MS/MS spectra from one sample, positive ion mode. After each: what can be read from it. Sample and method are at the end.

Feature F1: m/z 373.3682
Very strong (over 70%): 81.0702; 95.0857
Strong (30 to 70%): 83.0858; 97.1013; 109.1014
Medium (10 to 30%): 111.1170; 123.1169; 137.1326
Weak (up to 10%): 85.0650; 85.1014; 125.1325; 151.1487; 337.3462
C23H49O3+; most likely C23H48O3 as [M+H]+. No structure assigned. Elutes at 8.7 min.
Fragment ions: 81.0702: C6H9+ | 83.0858: C6H11+ | 85.0650: C5H9O+ | 85.1014: C6H13+ | 95.0857: C7H11+ | 97.1013: C7H13+ | 109.1014: C8H13+ | 111.1170: C8H15+ | 123.1169: C9H15+ | 125.1325: C9H17+ | 137.1326: C10H17+ | 151.1487: C11H19+ | 337.3462: C23H45O+ loss of 2 H2O

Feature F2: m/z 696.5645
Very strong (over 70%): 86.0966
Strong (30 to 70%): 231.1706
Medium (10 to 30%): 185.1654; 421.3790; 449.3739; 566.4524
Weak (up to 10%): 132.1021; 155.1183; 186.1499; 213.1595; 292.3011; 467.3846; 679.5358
C38H74N5O6+; most likely C38H70N4O6 as [M+NH4]+. No structure assigned. Elutes at 8.8 min.
Fragment ions: 86.0966: C5H12N+ | 132.1021: C6H14NO2+ | 185.1654: C10H21N2O+ | 213.1595: C11H21N2O2+ | 231.1706: C11H23N2O3+ | 421.3790: C26H49N2O2+ | 449.3739: C27H49N2O3+ | 467.3846: C27H51N2O4+ | 566.4524: C32H60N3O5+ loss of C6H14N2O

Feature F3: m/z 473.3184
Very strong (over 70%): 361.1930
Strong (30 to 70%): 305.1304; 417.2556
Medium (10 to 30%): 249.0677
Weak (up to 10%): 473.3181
C29H46O3P+; most likely C29H45O3P as [M+H]+. No structure assigned. Class: Benzene and substituted derivatives. Elutes at 9.0 min.
Fragment ions: 249.0677: C13H14O3P+ | 305.1304: C17H22O3P+ loss of C12H24 | 361.1930: C21H30O3P+ loss of C8H16 | 417.2556: C25H38O3P+ loss of C4H8 | 473.3181: C29H46O3P+ precursor
Ranked candidates for C29H45O3P [M+H]+: CC(C)(C)c1ccc(OP(C)(=O)Oc2ccc(C(C)(C)C)cc2C(C)(C)C)c(C(C)(C)C)c1 (25%) | bis(2,4-ditert-butylphenyl) methyl phosphite, COP(Oc1ccc(C(C)(C)C)cc1C(C)(C)C)Oc1ccc(C(C)(C)C)cc1C(C)(C)C (14%) | Cc1cc(C(C)(C)C)c(OP(O)Oc2ccc(C(C)(C)C)cc2C(C)(C)C)c(C(C)(C)C)c1 (11%) | not listed (50%)

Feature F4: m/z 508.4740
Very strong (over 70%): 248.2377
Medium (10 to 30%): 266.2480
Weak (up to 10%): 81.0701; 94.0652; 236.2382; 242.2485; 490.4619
[M+H]+ of Cer 32:2;O2, C32H61NO3. Elutes at 10.0 min.
Fragment ions: 94.0652: C6H8N+ | 236.2382: C16H30N+ | 248.2377: C17H30N+ | 266.2480: C17H32NO+ | 490.4619: C32H60NO2+ loss of H2O

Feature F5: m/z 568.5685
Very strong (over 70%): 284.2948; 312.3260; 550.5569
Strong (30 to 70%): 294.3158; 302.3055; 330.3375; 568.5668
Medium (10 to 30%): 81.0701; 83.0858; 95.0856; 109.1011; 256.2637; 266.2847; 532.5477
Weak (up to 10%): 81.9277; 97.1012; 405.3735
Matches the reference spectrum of Cer 36:0;O2: C36H73NO3, ion [M+H]+. Compound class: ceramide. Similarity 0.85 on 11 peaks. Elutes at 10.0 min.
Fragment ions: 95.0856: C7H11+ | 97.1012: C7H13+ | 109.1011: C8H13+ | 256.2637: C16H34NO+ | 266.2847: C18H36N+ | 284.2948: C18H38NO+ | 294.3158: C20H40N+ | 302.3055: C18H40NO2+ | 312.3260: C20H42NO+ | 330.3375: C20H44NO2+ | 550.5569: C36H72NO2+ loss of H2O | 568.5668: C36H74NO3+ precursor

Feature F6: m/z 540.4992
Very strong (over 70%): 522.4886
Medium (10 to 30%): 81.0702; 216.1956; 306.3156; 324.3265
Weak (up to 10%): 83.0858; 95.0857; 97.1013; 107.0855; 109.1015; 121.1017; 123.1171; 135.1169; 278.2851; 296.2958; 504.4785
Ion formula C33H66NO4+; adduct and structure open. Elutes at 10.1 min.
Fragment ions: 81.0702: C6H9+ | 83.0858: C6H11+ | 95.0857: C7H11+ | 97.1013: C7H13+ | 109.1015: C8H13+ | 121.1017: C9H13+ | 216.1956: C12H26NO2+ | 278.2851: C19H36N+ | 296.2958: C19H38NO+ | 306.3156: C21H40N+ | 324.3265: C21H42NO+ | 504.4785: C33H62NO2+ loss of 2 H2O | 522.4886: C33H64NO3+ loss of H2O

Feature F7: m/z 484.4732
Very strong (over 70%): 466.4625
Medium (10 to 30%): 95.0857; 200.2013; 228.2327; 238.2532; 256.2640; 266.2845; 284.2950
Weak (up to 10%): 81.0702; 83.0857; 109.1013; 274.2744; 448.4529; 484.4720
C30H62NO3+; most likely C30H61NO3 as [M+H]+. No structure assigned. Class: Sphingolipids. Elutes at 10.1 min.
Fragment ions: 81.0702: C6H9+ | 83.0857: C6H11+ | 95.0857: C7H11+ | 109.1013: C8H13+ | 200.2013: C12H26NO+ | 228.2327: C14H30NO+ | 238.2532: C16H32N+ | 256.2640: C16H34NO+ | 266.2845: C18H36N+ | 274.2744: C16H36NO2+ | 284.2950: C18H38NO+ | 448.4529: C30H58NO+ loss of 2 H2O | 466.4625: C30H60NO2+ loss of H2O | 484.4720: C30H62NO3+ precursor

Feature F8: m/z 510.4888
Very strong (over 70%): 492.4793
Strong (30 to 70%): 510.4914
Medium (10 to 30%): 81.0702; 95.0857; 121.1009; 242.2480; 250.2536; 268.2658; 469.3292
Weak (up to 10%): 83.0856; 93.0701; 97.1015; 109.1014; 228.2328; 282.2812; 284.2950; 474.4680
Ion formula C32H64NO3+; adduct and structure open. Class: Sphingolipids. Elutes at 10.2 min.
Fragment ions: 81.0702: C6H9+ | 83.0856: C6H11+ | 93.0701: C7H9+ | 95.0857: C7H11+ | 97.1015: C7H13+ | 109.1014: C8H13+ | 121.1009: C9H13+ | 228.2328: C14H30NO+ | 242.2480: C15H32NO+ | 250.2536: C17H32N+ | 284.2950: C18H38NO+ | 474.4680: C32H60NO+ loss of 2 H2O | 492.4793: C32H62NO2+ loss of H2O | 510.4914: C32H64NO3+ precursor

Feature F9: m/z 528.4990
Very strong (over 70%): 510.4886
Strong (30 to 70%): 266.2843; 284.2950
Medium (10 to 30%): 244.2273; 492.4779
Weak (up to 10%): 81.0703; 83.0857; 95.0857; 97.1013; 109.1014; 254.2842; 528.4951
C32H66NO4+; most likely C32H65NO4 as [M+H]+. No structure assigned. Class: Sphingolipids. Elutes at 10.3 min.
Fragment ions: 81.0703: C6H9+ | 83.0857: C6H11+ | 95.0857: C7H11+ | 97.1013: C7H13+ | 109.1014: C8H13+ | 244.2273: C14H30NO2+ | 254.2842: C17H36N+ | 266.2843: C18H36N+ | 284.2950: C18H38NO+ | 492.4779: C32H62NO2+ loss of 2 H2O | 510.4886: C32H64NO3+ loss of H2O | 528.4951: C32H66NO4+ precursor

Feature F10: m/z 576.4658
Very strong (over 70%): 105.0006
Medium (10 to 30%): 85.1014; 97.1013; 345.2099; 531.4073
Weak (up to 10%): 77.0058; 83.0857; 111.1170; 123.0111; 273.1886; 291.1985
Ion formula C32H66NO5S+; adduct and structure open. Class: Carboxylic acids and derivatives. Elutes at 10.4 min.
Fragment ions: 85.1014: C6H13+ | 97.1013: C7H13+ | 105.0006: C3H5O2S+ | 111.1170: C8H15+ | 123.0111: C3H7O3S+ | 273.1886: C15H29O2S+ | 531.4073: C30H59O5S+ loss of C2H7N

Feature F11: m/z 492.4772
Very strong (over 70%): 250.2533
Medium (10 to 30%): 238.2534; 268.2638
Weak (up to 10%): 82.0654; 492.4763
C32H62NO2+; most likely C32H63NO3 as [M+H-H2O]+. No structure assigned. Class: Sphingolipids. Elutes at 10.5 min.
Fragment ions: 82.0654: C5H8N+ | 238.2534: C16H32N+ | 250.2533: C17H32N+ | 268.2638: C17H34NO+ | 492.4763: C32H62NO2+ precursor

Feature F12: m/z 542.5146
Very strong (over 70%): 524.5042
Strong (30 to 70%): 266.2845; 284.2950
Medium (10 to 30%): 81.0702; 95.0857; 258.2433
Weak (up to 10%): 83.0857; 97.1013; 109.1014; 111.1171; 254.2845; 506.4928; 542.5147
C33H68NO4+; most likely C33H67NO4 as [M+H]+. No structure assigned. Class: Sphingolipids. Elutes at 10.5 min.
Fragment ions: 81.0702: C6H9+ | 83.0857: C6H11+ | 95.0857: C7H11+ | 97.1013: C7H13+ | 109.1014: C8H13+ | 111.1171: C8H15+ | 254.2845: C17H36N+ | 258.2433: C15H32NO2+ | 266.2845: C18H36N+ | 284.2950: C18H38NO+ | 506.4928: C33H64NO2+ loss of 2 H2O | 524.5042: C33H66NO3+ loss of H2O | 542.5147: C33H68NO4+ precursor

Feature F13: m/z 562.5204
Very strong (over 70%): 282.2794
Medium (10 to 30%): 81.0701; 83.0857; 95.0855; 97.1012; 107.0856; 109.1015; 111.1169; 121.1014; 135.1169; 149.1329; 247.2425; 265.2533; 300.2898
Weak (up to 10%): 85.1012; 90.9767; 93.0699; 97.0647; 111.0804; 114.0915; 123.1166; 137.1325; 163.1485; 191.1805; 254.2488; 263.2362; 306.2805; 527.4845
Precursor ion composition C36H68NO3+; no structure assigned. Elutes at 10.7 min.
Fragment ions: 81.0701: C6H9+ | 83.0857: C6H11+ | 85.1012: C6H13+ | 93.0699: C7H9+ | 95.0855: C7H11+ | 97.0647: C6H9O+ | 97.1012: C7H13+ | 107.0856: C8H11+ | 109.1015: C8H13+ | 111.0804: C7H11O+ | 111.1169: C8H15+ | 114.0915: C6H12NO+ | 121.1014: C9H13+ | 123.1166: C9H15+ | 135.1169: C10H15+ | 137.1325: C10H17+ | 149.1329: C11H17+ | 163.1485: C12H19+ | 191.1805: C14H23+ | 247.2425: C18H31+ | 254.2488: C16H32NO+ | 265.2533: C18H33O+ | 282.2794: C18H36NO+ | 300.2898: C18H38NO2+ | 306.2805: C20H36NO+ | 527.4845: C36H63O2+ loss of H2O + NH3

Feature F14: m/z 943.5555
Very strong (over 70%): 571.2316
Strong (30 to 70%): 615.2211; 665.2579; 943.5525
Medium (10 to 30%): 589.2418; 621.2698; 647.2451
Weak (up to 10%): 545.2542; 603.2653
No confident match or formula. Elutes at 10.8 min.

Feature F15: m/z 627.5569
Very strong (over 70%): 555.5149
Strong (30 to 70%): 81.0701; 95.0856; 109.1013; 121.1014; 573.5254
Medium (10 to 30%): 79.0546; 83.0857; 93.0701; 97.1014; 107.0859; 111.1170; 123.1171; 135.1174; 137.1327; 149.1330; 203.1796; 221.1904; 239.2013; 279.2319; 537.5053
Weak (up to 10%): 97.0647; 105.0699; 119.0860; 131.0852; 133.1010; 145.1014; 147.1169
C38H75O6+; most likely C38H74O6 as [M+H]+. No structure assigned. Class: Fatty Acyls. Elutes at 10.9 min.
Fragment ions: 79.0546: C6H7+ | 81.0701: C6H9+ | 83.0857: C6H11+ | 93.0701: C7H9+ | 95.0856: C7H11+ | 97.0647: C6H9O+ | 97.1014: C7H13+ | 105.0699: C8H9+ | 107.0859: C8H11+ | 109.1013: C8H13+ | 111.1170: C8H15+ | 119.0860: C9H11+ | 121.1014: C9H13+ | 123.1171: C9H15+ | 131.0852: C10H11+ | 133.1010: C10H13+ | 135.1174: C10H15+ | 137.1327: C10H17+ | 145.1014: C11H13+ | 147.1169: C11H15+ | 149.1330: C11H17+ | 203.1796: C15H23+ | 221.1904: C15H25O+ | 239.2013: C15H27O2+ | 279.2319: C18H31O2+ | 537.5053: C38H65O+ loss of H10O5 | 555.5149: C38H67O2+ loss of H8O4 | 573.5254: C38H69O3+ loss of 3 H2O

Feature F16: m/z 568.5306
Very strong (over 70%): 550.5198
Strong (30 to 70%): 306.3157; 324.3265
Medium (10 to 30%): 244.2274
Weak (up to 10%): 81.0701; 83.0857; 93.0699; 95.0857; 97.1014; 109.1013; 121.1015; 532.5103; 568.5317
[M+H]+ of Cer 35:1;O3, C35H69NO4. Elutes at 10.9 min.
Fragment ions: 81.0701: C6H9+ | 83.0857: C6H11+ | 93.0699: C7H9+ | 95.0857: C7H11+ | 97.1014: C7H13+ | 109.1013: C8H13+ | 244.2274: C14H30NO2+ | 306.3157: C21H40N+ | 324.3265: C21H42NO+ | 532.5103: C35H66NO2+ loss of 2 H2O | 550.5198: C35H68NO3+ loss of H2O | 568.5317: C35H70NO4+ precursor

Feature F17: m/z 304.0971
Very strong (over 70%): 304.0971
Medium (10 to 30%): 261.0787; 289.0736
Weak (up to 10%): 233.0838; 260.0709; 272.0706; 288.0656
Ion formula C19H14NO3+; adduct and structure open. Elutes at 10.9 min.
Fragment ions: 233.0838: C16H11NO+• | 260.0709: C17H10NO2+ loss of C2H4O | 261.0787: C17H11NO2+• | 272.0706: C18H10NO2+ loss of CH4O | 289.0736: C18H11NO3+• | 304.0971: C19H14NO3+ precursor

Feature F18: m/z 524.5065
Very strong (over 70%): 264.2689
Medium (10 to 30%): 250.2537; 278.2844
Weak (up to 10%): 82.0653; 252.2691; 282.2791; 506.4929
[M+H]+ of Cer 18:1;O2/15:0, C33H65NO3 (rule-based lipid annotation). Elutes at 10.9 min.
Fragment ions: 82.0653: C5H8N+ | 250.2537: C17H32N+ | 252.2691: C17H34N+ | 264.2689: C18H34N+ | 278.2844: C19H36N+ | 282.2791: C18H36NO+ | 506.4929: C33H64NO2+ loss of H2O

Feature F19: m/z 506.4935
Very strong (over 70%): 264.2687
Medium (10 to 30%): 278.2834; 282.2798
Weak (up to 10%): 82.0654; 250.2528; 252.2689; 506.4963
Head-group and chain ions give ceramide: Cer 18:1;O2/15:0, C33H65NO3, [M+H-H2O]+. Elutes at 11.0 min.
Fragment ions: 82.0654: C5H8N+ | 250.2528: C17H32N+ | 252.2689: C17H34N+ | 264.2687: C18H34N+ | 282.2798: C18H36NO+ | 506.4963: C33H64NO2+ precursor

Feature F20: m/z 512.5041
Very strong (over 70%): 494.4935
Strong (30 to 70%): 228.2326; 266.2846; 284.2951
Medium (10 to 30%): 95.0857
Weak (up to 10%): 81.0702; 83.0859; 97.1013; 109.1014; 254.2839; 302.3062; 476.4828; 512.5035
C32H66NO3+; most likely C32H65NO3 as [M+H]+. No structure assigned. Class: Sphingolipids. Elutes at 11.0 min.
Fragment ions: 81.0702: C6H9+ | 83.0859: C6H11+ | 95.0857: C7H11+ | 97.1013: C7H13+ | 109.1014: C8H13+ | 228.2326: C14H30NO+ | 254.2839: C17H36N+ | 266.2846: C18H36N+ | 284.2951: C18H38NO+ | 302.3062: C18H40NO2+ | 476.4828: C32H62NO+ loss of 2 H2O | 494.4935: C32H64NO2+ loss of H2O | 512.5035: C32H66NO3+ precursor

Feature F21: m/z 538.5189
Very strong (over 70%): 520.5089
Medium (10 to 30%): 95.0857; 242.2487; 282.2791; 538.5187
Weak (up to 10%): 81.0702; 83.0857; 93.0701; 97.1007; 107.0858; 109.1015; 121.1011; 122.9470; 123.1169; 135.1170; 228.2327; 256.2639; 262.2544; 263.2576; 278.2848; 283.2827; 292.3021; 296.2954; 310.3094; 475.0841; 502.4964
Ion formula C34H68NO3+; adduct and structure open. Class: Sphingolipids. Elutes at 11.0 min.
Fragment ions: 81.0702: C6H9+ | 83.0857: C6H11+ | 93.0701: C7H9+ | 95.0857: C7H11+ | 107.0858: C8H11+ | 109.1015: C8H13+ | 121.1011: C9H13+ | 123.1169: C9H15+ | 135.1170: C10H15+ | 228.2327: C14H30NO+ | 242.2487: C15H32NO+ | 256.2639: C16H34NO+ | 278.2848: C19H36N+ | 282.2791: C18H36NO+ | 296.2954: C19H38NO+ | 520.5089: C34H66NO2+ loss of H2O | 538.5187: C34H68NO3+ precursor

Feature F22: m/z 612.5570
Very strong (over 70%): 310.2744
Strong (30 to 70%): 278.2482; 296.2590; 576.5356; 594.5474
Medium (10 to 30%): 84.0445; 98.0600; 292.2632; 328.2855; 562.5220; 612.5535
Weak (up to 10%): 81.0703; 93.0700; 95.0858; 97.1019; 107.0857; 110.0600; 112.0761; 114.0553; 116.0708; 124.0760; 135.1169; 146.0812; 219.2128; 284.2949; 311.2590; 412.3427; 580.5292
C37H74NO5+; most likely C37H73NO5 as [M+H]+. No structure assigned. Elutes at 11.1 min.
Fragment ions: 81.0703: C6H9+ | 84.0445: C4H6NO+ | 93.0700: C7H9+ | 95.0858: C7H11+ | 97.1019: C7H13+ | 98.0600: C5H8NO+ | 107.0857: C8H11+ | 110.0600: C6H8NO+ | 112.0761: C6H10NO+ | 114.0553: C5H8NO2+ | 116.0708: C5H10NO2+ | 124.0760: C7H10NO+ | 135.1169: C10H15+ | 146.0812: C6H12NO3+ | 278.2482: C18H32NO+ | 284.2949: C18H38NO+ | 292.2632: C19H34NO+ | 296.2590: C18H34NO2+ | 310.2744: C19H36NO2+ | 311.2590: C19H35O3+ | 328.2855: C19H38NO3+ | 412.3427: C24H46NO4+ | 562.5220: C36H68NO3+ loss of CH6O2 | 576.5356: C37H70NO3+ loss of 2 H2O | 580.5292: C36H70NO4+ loss of CH4O | 594.5474: C37H72NO4+ loss of H2O | 612.5535: C37H74NO5+ precursor

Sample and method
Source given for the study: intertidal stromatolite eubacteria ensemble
Acquired on: Q Exactive
Preparation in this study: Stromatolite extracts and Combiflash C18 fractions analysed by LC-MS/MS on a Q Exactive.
Setting: intertidal pool
Data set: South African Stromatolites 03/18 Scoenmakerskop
